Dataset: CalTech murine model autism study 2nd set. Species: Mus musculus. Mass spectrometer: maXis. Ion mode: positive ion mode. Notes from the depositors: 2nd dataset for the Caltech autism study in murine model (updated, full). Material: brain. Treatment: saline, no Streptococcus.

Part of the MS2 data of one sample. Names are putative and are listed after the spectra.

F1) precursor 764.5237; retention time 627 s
    87.046	7
    175.134	8 = C9H19O3+
    180.046	7
    184.073	37 = C9H12O4+•
    339.291	19 = C21H39O3+
    389.303	7
    623.507	100 = C41H67O4+
    624.507	22
    761.493	7
    764.518	44 = precursor
F2) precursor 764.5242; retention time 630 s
    87.043	44
    146.981	14
    184.075	84 = C5H15NO4P+
    339.287	17
    621.503	17 = C38H70O4P+
    623.504	100 = C41H67O4+
    624.507	41
    625.503	14
    627.531	15
    764.525	43 = precursor
F3) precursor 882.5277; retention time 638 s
    119.086	21 = C9H11+
    184.074	24
    465.238	19
    695.496	36
    697.519	100
    698.525	44
    793.479	54 = C47H70O8P+ (C3H7NO2 lost)
    794.480	28 = C46H69NO8P+ (C4H8O2 lost)
    880.514	51
    882.531	55 = precursor
F4) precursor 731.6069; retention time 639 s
    184.075	100 = C5H15NO4P+
    185.077	5
    339.291	25 = C21H39O3+
    340.295	5
    390.278	4 = C20H41NO4P+
    587.539	6
    728.557	12
    729.560	6
    731.607	24 = precursor
F5) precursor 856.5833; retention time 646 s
    146.984	19 = C4H4O4P+
    184.074	36
    208.000	15
    623.510	7
    651.532	7
    673.514	34
    674.522	19
    797.514	19 = C45H75NaO8P+ (C3H9N lost)
    798.514	12
    856.586	100 = precursor
F6) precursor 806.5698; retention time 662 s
    184.074	100 = C5H15NO4P+
    185.078	5
    806.571	16
F7) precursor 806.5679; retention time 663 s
    124.998	4
    184.074	100 = C5H15NO4P+
    806.571	17 = precursor
F8) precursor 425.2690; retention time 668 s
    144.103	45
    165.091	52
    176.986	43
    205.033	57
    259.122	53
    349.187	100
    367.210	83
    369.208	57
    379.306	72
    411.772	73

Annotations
F1 (764.5237): The ion is C43H75NO8P+. Estimated probability 0.99.
F2 (764.5242): The ion is C43H75NO8P+. Likely class: Glycerophospholipids. Estimated probability 0.97.
F3 (882.5277): [M+H]+ of PS 44:11, C50H76NO10P (rule-based lipid annotation). Only the total of carbons and double bonds is known.
F4 (731.6069): Level 3: SM 36:1;O2 | C41H83N2O6P | [M+H]+.
F5 (856.5833): The ion is C48H84NNaO8P+.
F6 (806.5698): [M+H]+ of PC 38:6, C46H80NO8P (rule-based lipid annotation). Sum composition; the individual chains are not resolved.
F7 (806.5679): Level 3: PC 38:6 | C46H80NO8P | [M+H]+.
F8 (425.2690): Not annotated.
